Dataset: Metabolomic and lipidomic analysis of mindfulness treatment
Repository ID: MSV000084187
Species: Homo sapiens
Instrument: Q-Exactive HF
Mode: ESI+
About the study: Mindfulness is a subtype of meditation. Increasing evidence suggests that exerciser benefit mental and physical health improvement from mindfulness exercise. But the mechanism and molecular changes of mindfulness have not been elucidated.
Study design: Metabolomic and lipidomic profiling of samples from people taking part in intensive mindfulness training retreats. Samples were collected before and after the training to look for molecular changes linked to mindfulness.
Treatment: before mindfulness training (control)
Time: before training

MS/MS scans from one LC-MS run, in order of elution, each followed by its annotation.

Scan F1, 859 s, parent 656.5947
minor: 71.0860 [C5H11+]; 95.0855 [C7H11+]; 355.2847; 383.3156; 411.3458; 467.4082; 495.4390 | intermediate: 57.0704 [C4H9+] | dominant: 439.3783; 656.5960 [precursor]
Assignment: [M+Na]+ of Cer 41:2;O2, C41H79NO3. Another ion of the same compound would help confirm this. Confidence 0.93.

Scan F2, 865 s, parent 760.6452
intermediate: 109.1015 [C8H13+]; 127.1117 [C8H15O+]; 599.5015 | dominant: 57.0706 [C4H9+]; 67.0549 [C5H7+]; 81.0705 [C6H9+]; 95.0862 [C7H11+]; 184.0732; 206.7708; 463.3776 [C29H51O4+]
Assignment: Lipid: TG 44:4 (C47H82O6, [M+NH4]+).

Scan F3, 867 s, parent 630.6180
minor: 82.0656 [C5H8N+]; 95.0859; 206.8017; 252.2679; 612.6081 [C42H78NO+ (H2O lost)] | intermediate: 282.2787 [C18H36NO+]; 630.6175 [precursor] | dominant: 264.2680 [C18H34N+]
Assignment: Composition C42H80NO2+; not identified further. Class: Sphingolipids. Confidence 1.00.

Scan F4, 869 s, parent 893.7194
minor: 67.0549 [C5H7+]; 81.0704 [C6H9+]; 95.0859 [C7H11+]; 109.1014 [C8H13+]; 301.2131 [C18H30NaO2+]; 319.2240 [C18H32NaO3+]; 575.5031 | intermediate: 613.4789 [C37H66NaO5+]; 637.4797 [C39H66NaO5+] | dominant: 893.7184 [precursor]
Assignment: Best ion formula, uncertain: C55H98NaO7+.

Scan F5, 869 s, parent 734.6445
minor: 81.0705 [C6H9+]; 95.0860 [C7H11+]; 109.1014 [C8H13+]; 121.1014 [C9H13+]; 135.1171 [C10H15+]; 149.1319 [C11H17+]; 175.1480 [C13H19+] | intermediate: 147.1164 [C11H15+]; 161.1322 [C12H17+] | dominant: 369.3511 [C27H45+]
Assignment: Likely formula C49H80O3 ([M+NH4]+, ion C49H84NO3+). Class: Steroids and steroid derivatives. Confidence 0.93.
Chance of each structure for C49H80O3 [M+NH4]+: 22% CCCCCc1oc(C=CCCCCCCCCC(=O)OC2CCC3(C)C(=CCC4C3CCC3(C)C(C(C)CCCC(C)C)CCC43)C2)c(C)c1C | 78% not listed

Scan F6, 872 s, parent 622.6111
minor: 81.0702; 82.0656 [C5H8N+]; 95.0859; 236.2366; 252.2690 [C17H34N+]; 340.3573; 586.5884 | intermediate: 282.2789 [C18H36NO+] | dominant: 264.2680 [C18H34N+]; 604.6021 [C40H78NO2+ (H2O lost)]
Assignment: [M+H]+ of Cer 18:1;O2/22:0, C40H79NO3 (rule-based lipid annotation). Double-bond positions are not determined.

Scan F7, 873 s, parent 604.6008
minor: 81.0706; 82.0656 [C5H8N+]; 95.0855; 236.2367 [C16H30N+]; 252.2676; 586.5907 | intermediate: 282.2783; 604.6022 [precursor] | dominant: 264.2680 [C18H34N+]
Assignment: Composition C40H78NO2+; not identified further. Class: Sphingolipids. Confidence 1.00.

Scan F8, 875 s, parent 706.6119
minor: 81.0703 [C6H9+]; 133.1012 [C10H13+]; 149.1324 [C11H17+] | intermediate: 95.0858 [C7H11+]; 109.1014 [C8H13+]; 135.1167 [C10H15+]; 147.1165 [C11H15+]; 161.1320 [C12H17+]; 175.1477 [C13H19+] | dominant: 369.3509 [C27H45+]
Assignment: [M+NH4]+ of CE 20:4;O, C47H76O3. Confidence 0.91.

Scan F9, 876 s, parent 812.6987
minor: 82.0655 [C5H8N+]; 184.0724; 227.1274 [C12H19O4+]; 252.2679; 282.2787 [C18H36NO+]; 511.4009 [C30H55O6+]; 614.6257 [C42H80NO+] | intermediate: 632.6324; 794.6853 [C48H92NO7+ (H2O lost)] | dominant: 264.2680 [C18H34N+]
Assignment: [M+H]+ of HexCer 18:1;O2/24:0, C48H93NO8 (rule-based lipid annotation).

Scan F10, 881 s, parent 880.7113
minor: 124.9997 [C2H6O4P+] | intermediate: 86.0968 [C5H12N+] | dominant: 184.0731 [C5H15NO4P+]
Assignment: Level 3: PC O-44:4 | C52H98NO7P | [M+H]+.

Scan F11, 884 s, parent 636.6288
minor: 81.0703; 82.0657 [C5H8N+]; 93.0703; 95.0857; 250.2522; 252.2681 [C17H34N+]; 600.6088 [C41H78NO+ (2 H2O lost)] | intermediate: 282.2795 [C18H36NO+]; 618.6186 [C41H80NO2+ (H2O lost)] | dominant: 264.2682 [C18H34N+]
Assignment: Level 3: Cer 18:1;O2/23:0 | C41H81NO3 | [M+H]+. Double-bond positions are not determined.

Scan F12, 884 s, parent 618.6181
minor: 67.0547; 81.0701; 82.0656 [C5H8N+]; 95.0856; 250.2525 [C17H32N+]; 252.2685 [C17H34N+]; 600.6072 [C41H78NO+ (H2O lost)] | intermediate: 282.2787 [C18H36NO+]; 618.6180 [precursor] | dominant: 264.2682 [C18H34N+]
Assignment: Composition C41H80NO2+; not identified further. Class: Sphingolipids. Confidence 1.00.

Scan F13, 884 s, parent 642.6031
minor: 69.0704 [C5H9+]; 71.0863 [C5H11+]; 73.0290 [C3H5O2+]; 89.0602; 276.8280 | intermediate: 57.0706 [C4H9+]; 85.1015 [C6H13+]; 95.0858 [C7H11+] | dominant: 341.3044 [C21H41O3+]; 607.5649 [C39H75O4+ (H2O + NH3 lost)]
Assignment: Fragments are those of a diacylglycerol. Mass fits DG 18:0_18:0, C39H76O5, as [M+NH4]+. The spectrum gives chain length, not branching or attachment site.

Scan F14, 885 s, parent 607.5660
minor: 97.1014 [C7H13+] | intermediate: 67.0549 [C5H7+]; 81.0702 [C6H9+]; 83.0860 [C6H11+]; 85.1016 [C6H13+]; 109.1015 [C8H13+] | dominant: 57.0706 [C4H9+]; 71.0861 [C5H11+]; 95.0861 [C7H11+]; 607.5667 [precursor]
Assignment: Composition C39H75O4+; not identified further. Class: Glycerolipids. Confidence 1.00. May be an in-source fragment of F13.

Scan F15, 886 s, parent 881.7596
intermediate: 69.0704 [C5H9+]; 93.0703 [C7H9+]; 109.1012 [C8H13+]; 121.1012 [C9H13+]; 135.1170 [C10H15+] | dominant: 67.0550 [C5H7+]; 81.0704 [C6H9+]; 95.0861 [C7H11+]; 599.5026 [C39H67O4+]; 881.7581 [precursor]
Assignment: Best ion formula, uncertain: C57H101O6+. Another ion of the same compound would help confirm this. Confidence 0.73.

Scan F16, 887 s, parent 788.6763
minor: 109.1009 [C8H13+]; 185.0770; 489.3908 | intermediate: 67.0547 [C5H7+]; 86.0970 [C5H12N+]; 95.0856 [C7H11+]; 599.5009 | dominant: 81.0702 [C6H9+]; 184.0730 [C9H12O4+•]; 491.4094 [C31H55O4+]
Assignment: Precursor ion composition C49H90NO6+; no structure assigned.

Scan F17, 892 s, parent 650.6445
minor: 82.0655 [C5H8N+]; 93.0699; 282.2795 [C18H36NO+]; 614.6171 | intermediate: 252.2692 [C17H34N+]; 632.6315 | dominant: 264.2682 [C18H34N+]
Assignment: Cer 18:1;O2/24:0, C42H83NO3, [M+H]+; ceramide by its class-specific fragments.

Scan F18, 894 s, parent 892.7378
intermediate: 107.0858 [C8H11+]; 109.1013 [C8H13+] | dominant: 67.0548 [C5H7+]; 79.0547 [C6H7+]; 81.0704 [C6H9+]; 93.0703 [C7H9+]; 95.0859 [C7H11+]; 121.1012 [C9H13+]; 595.4714 [C39H63O4+]; 597.4872 [C39H65O4+]
Assignment: [M+NH4]+ of TG 54:8, C57H94O6 (rule-based lipid annotation).

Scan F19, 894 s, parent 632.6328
minor: 82.0657 [C5H8N+]; 252.2683 [C17H34N+]; 614.6241 [C42H80NO+ (H2O lost)] | intermediate: 282.2787 [C18H36NO+]; 632.6334 [precursor] | dominant: 264.2682 [C18H34N+]
Assignment: Composition C42H82NO2+; not identified further. Class: Sphingolipids. Confidence 1.00.

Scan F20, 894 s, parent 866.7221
dominant: 67.0549 [C5H7+]; 79.0548 [C6H7+]; 81.0704 [C6H9+]; 93.0704 [C7H9+]; 95.0859 [C7H11+]; 121.1013 [C9H13+]; 135.1166 [C10H15+]; 569.4551 [C37H61O4+]; 571.4714 [C37H63O4+]; 597.4871 [C39H65O4+]
Assignment: Level 3: TG 52:7 | C55H92O6 | [M+NH4]+.

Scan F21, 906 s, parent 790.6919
intermediate: 109.1012 [C8H13+]; 121.1012 [C9H13+]; 519.4370 | dominant: 67.0548 [C5H7+]; 69.0705 [C5H9+]; 81.0704 [C6H9+]; 95.0860 [C7H11+]; 491.4093 [C31H55O4+]; 493.4248 [C31H57O4+]; 601.5126
Assignment: Likely formula C49H88O6 ([M+NH4]+, ion C49H92NO6+). Class: Glycerolipids. Confidence 0.95.

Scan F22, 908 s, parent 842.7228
dominant: 67.0549 [C5H7+]; 69.0705 [C5H9+]; 81.0704 [C6H9+]; 93.0702 [C7H9+]; 95.0859 [C7H11+]; 109.1014 [C8H13+]; 121.1012 [C9H13+]; 545.4567 [C35H61O4+]; 547.4714 [C35H63O4+]; 597.4876 [C39H65O4+]
Assignment: Lipid: TG 50:5 (C53H92O6, [M+NH4]+). Only the total of carbons and double bonds is known.

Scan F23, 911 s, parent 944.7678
intermediate: 79.0548 [C6H7+]; 91.0546 [C7H7+]; 93.0703 [C7H9+]; 105.0701 [C8H9+]; 109.1014 [C8H13+] | dominant: 67.0548 [C5H7+]; 81.0704 [C6H9+]; 95.0859 [C7H11+]; 599.5024 [C39H67O4+]; 647.5019 [C43H67O4+]
Assignment: Level 3: TG 58:10 | C61H98O6 | [M+NH4]+.

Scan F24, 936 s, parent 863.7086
minor: 69.0705 [C5H9+]; 79.0546 [C6H7+]; 93.0702 [C7H9+]; 109.1012 [C8H13+]; 561.4866; 583.4705 [C36H64NaO4+] | intermediate: 67.0548 [C5H7+]; 81.0704 [C6H9+]; 95.0858 [C7H11+] | dominant: 863.7078 [precursor]
Assignment: Best ion formula, uncertain: C54H96NaO6+.

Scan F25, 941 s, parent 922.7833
intermediate: 93.0702 [C7H9+]; 119.0856 [C9H11+]; 203.1792 [C15H23+]; 623.5022 [C41H67O4+] | dominant: 67.0548 [C5H7+]; 81.0704 [C6H9+]; 91.0546 [C7H7+]; 95.0859 [C7H11+]; 601.5183 [C39H69O4+]; 625.5184 [C41H69O4+]
Assignment: Lipid: TG 56:7 (C59H100O6, [M+NH4]+).

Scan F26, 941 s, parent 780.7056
dominant: 57.0706 [C4H9+]; 71.0861 [C5H11+]; 81.0704 [C6H9+]; 95.0859 [C7H11+]; 109.1014 [C8H13+]; 507.4401 [C32H59O4+]; 509.4568 [C32H61O4+]; 521.4553 [C33H61O4+]; 523.4700; 535.4728 [C34H63O4+]
Assignment: Level 3: TG 45:1 | C48H90O6 | [M+NH4]+.

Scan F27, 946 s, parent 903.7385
minor: 69.0705 [C5H9+]; 93.0702 [C7H9+]; 109.1013 [C8H13+]; 601.5183; 621.4850 [C39H66NaO4+] | intermediate: 67.0549 [C5H7+]; 81.0704 [C6H9+]; 95.0859 [C7H11+]; 623.4991 | dominant: 903.7399 [precursor]
Assignment: Likely formula C57H100O6 ([M+Na]+, ion C57H100NaO6+). Class: Glycerolipids. Confidence 0.91.

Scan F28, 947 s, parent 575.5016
minor: 85.1017 [C6H13+] | intermediate: 57.0706 [C4H9+]; 67.0548 [C5H7+]; 69.0705 [C5H9+]; 71.0861 [C5H11+]; 83.0860 [C6H11+]; 109.1013 [C8H13+] | dominant: 81.0704 [C6H9+]; 95.0859 [C7H11+]; 575.5027 [precursor]
Assignment: Composition C37H67O4+; not identified further. Class: Glycerolipids. Confidence 1.00.

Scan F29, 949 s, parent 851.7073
minor: 67.0550 [C5H7+]; 69.0705 [C5H9+]; 109.1012 [C8H13+]; 121.1014 [C9H13+]; 549.4885; 573.4828; 595.4716 [C37H64NaO4+] | intermediate: 81.0705 [C6H9+]; 95.0859 [C7H11+] | dominant: 851.7089 [precursor]
Assignment: Likely formula C53H96O6 ([M+Na]+, ion C53H96NaO6+). Class: Glycerolipids. Confidence 0.94.

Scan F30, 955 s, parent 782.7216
intermediate: 83.0860 [C6H11+]; 85.1016 [C6H13+] | dominant: 57.0706 [C4H9+]; 71.0861 [C5H11+]; 81.0703 [C6H9+]; 95.0859 [C7H11+]; 109.1013 [C8H13+]; 509.4556 [C32H61O4+]; 523.4711 [C33H63O4+]; 537.4871 [C34H65O4+]
Assignment: [M+NH4]+ of TG 45:0, C48H92O6 (rule-based lipid annotation).
